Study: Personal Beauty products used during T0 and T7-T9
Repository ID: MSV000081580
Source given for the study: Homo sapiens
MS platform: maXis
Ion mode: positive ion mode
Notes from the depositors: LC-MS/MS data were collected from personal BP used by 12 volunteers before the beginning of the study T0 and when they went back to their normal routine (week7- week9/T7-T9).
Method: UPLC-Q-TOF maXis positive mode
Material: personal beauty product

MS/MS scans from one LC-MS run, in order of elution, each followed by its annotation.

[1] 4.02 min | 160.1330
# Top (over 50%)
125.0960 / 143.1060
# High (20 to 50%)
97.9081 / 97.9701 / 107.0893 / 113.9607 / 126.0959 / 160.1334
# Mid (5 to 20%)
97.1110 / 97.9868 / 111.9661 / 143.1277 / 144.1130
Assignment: Peaks explained: 143.1060 C8H15O2+, 125.0960 C8H13O+. The ion is C8H18NO2+.

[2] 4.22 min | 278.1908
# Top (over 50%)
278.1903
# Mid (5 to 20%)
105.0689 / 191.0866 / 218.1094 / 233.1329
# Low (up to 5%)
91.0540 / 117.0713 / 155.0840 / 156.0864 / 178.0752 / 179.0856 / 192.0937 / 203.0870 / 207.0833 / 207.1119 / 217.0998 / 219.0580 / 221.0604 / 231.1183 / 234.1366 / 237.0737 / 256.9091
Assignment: Fragment formulas: 233.1329 C18H17+, 191.0866 C15H11+, 105.0689 C8H9+. The ion is C20H24N+. Likely class: Dibenzocycloheptenes.

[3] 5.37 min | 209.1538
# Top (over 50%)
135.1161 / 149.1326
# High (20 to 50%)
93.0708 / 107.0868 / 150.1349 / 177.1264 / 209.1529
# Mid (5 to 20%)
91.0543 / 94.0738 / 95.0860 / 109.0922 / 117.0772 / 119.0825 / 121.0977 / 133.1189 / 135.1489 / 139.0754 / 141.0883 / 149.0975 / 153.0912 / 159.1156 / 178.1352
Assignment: The ion is C13H21O2+.

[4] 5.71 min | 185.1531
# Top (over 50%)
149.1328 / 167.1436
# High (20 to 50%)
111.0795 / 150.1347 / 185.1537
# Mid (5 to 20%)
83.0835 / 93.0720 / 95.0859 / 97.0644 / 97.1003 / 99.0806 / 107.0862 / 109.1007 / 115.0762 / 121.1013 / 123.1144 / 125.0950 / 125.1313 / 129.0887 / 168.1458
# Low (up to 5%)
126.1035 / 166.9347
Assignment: The ion is C11H21O2+. Likely class: Lactones.

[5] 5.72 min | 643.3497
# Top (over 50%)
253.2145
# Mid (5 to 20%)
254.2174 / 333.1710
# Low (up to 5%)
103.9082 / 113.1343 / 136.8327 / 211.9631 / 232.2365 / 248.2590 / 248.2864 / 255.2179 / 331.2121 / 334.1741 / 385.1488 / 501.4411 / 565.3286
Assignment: The ion is C28H60NaO10S2+. Likely class: Organic sulfuric acids and derivatives.
Possible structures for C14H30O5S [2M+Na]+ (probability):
- C12-ae1s (tentative), CCCCCCCCCCCCOCCOS(=O)(=O)O (0.30)
- none of these (0.70)

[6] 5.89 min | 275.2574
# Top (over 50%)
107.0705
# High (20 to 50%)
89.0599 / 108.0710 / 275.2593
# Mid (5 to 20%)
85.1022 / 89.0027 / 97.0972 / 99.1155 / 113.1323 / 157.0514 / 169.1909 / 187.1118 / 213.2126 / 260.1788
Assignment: C16H35O3+; most likely C16H34O3 as [M+H]+. No structure assigned. Likely class: Organooxygen compounds.
Possible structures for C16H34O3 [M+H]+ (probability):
- 2-(2-dodecoxyethoxy)ethanol, CCCCCCCCCCCCOCCOCCO (0.61)
- none of these (0.39)

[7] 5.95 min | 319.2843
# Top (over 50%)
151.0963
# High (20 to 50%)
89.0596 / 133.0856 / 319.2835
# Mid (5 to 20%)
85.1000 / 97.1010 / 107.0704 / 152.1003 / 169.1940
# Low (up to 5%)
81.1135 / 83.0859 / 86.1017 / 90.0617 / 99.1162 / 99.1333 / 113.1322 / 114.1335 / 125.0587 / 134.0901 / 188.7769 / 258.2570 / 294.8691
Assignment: The ion is C18H39O4+. Likely class: Organooxygen compounds.

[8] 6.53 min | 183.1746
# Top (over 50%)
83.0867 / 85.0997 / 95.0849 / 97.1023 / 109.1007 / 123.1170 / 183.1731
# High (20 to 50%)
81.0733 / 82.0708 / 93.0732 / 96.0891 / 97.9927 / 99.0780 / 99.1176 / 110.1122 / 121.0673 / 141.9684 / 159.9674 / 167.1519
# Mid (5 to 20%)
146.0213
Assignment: Fragment formulas: 85.0997 C6H13+, 83.0867 C6H11+. The ion is C12H23O+.

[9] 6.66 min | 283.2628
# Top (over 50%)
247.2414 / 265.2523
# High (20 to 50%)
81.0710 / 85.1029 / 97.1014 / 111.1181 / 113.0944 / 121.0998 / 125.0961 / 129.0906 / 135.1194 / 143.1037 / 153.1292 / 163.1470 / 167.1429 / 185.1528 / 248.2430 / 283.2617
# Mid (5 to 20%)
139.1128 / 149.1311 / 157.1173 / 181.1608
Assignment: The ion is C18H35O2+. Likely class: Fatty Acyls.

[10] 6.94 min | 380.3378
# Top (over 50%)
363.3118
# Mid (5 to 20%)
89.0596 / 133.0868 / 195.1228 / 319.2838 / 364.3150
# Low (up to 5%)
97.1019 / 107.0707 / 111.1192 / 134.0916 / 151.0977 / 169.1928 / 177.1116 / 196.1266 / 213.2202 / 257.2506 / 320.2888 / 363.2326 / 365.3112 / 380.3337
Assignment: [M+NH4]+ of C20H42O5: 3,6,9,12-Tetraoxatetracosan-1-ol, CCCCCCCCCCCCOCCOCCOCCOCCO, or an isomer much like it. Likely class: Organooxygen compounds.
Possible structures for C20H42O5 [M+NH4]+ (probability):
- 3,6,9,12-Tetraoxatetracosan-1-ol, CCCCCCCCCCCCOCCOCCOCCOCCO (0.43)
- none of these (0.57)

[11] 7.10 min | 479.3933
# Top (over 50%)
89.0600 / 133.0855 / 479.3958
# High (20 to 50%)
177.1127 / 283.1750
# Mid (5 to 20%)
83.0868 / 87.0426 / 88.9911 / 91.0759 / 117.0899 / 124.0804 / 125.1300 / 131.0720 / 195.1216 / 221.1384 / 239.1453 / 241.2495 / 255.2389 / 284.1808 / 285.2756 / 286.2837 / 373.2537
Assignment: C26H55O7+; most likely C26H54O7 as [M+H]+. No structure assigned. Likely class: Organooxygen compounds.
Possible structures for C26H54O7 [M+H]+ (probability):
- 3,6,9,12,15,18-Hexaoxadotriacontan-1-ol, CCCCCCCCCCCCCCOCCOCCOCCOCCOCCOCCO (0.38)
- none of these (0.62)

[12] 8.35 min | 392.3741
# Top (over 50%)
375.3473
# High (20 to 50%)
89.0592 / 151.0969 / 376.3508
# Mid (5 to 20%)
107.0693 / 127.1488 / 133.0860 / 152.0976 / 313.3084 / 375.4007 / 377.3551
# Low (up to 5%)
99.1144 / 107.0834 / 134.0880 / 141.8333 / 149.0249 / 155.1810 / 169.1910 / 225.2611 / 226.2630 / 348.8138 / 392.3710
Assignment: C22H50NO4+; most likely C22H46O4 as [M+NH4]+. No structure assigned.
Possible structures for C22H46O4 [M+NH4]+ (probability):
- 2-[2-(2-hexadecoxyethoxy)ethoxy]ethanol, CCCCCCCCCCCCCCCCOCCOCCOCCO (0.29)
- 2-[2-[2-(2-hexyldecoxy)ethoxy]ethoxy]ethanol, CCCCCCCCC(CCCCCC)COCCOCCOCCO (0.12)
- none of these (0.59)

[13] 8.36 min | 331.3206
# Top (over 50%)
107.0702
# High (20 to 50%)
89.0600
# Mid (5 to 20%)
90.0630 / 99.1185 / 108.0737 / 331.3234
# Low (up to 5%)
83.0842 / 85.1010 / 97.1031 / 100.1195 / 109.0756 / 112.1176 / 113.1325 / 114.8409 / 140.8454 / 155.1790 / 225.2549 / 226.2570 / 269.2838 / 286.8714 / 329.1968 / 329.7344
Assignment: Fragment formulas: 113.1325 C8H17+, 107.0702 C4H11O3+, 85.1010 C6H13+. C20H43O3+; most likely C20H42O3 as [M+H]+. No structure assigned.
Possible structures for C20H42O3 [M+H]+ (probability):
- 2-(2-hexadecoxyethoxy)ethanol, CCCCCCCCCCCCCCCCOCCOCCO (0.21)
- none of these (0.79)

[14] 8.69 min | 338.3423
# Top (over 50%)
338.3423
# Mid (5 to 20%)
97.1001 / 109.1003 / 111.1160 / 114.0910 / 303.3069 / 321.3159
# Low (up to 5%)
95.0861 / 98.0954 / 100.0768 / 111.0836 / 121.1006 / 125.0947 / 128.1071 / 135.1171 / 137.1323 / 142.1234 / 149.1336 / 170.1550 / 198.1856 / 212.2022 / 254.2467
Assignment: Lipid FA 22:1 amide (C22H43NO, [M+H]+); chains and positions are not fixed.

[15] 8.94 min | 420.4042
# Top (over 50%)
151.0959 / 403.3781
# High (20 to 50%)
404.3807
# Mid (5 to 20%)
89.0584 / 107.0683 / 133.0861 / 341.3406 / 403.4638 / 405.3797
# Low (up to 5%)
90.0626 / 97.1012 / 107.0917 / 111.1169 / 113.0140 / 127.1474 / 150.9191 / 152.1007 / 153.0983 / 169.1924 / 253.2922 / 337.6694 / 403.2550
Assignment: Assigned ions: 403.3781 C24H51O4+, 341.3406 C22H45O2+, 151.0959 C6H15O4+. C24H54NO4+; most likely C24H50O4 as [M+NH4]+. No structure assigned.
Possible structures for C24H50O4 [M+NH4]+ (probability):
- 2-[2-(2-octadecoxyethoxy)ethoxy]ethanol, CCCCCCCCCCCCCCCCCCOCCOCCOCCO (0.50)
- CC(C)CCCCCCCCCCCCCCCOCCOCCOCCO (in silico) (0.03)
- none of these (0.47)
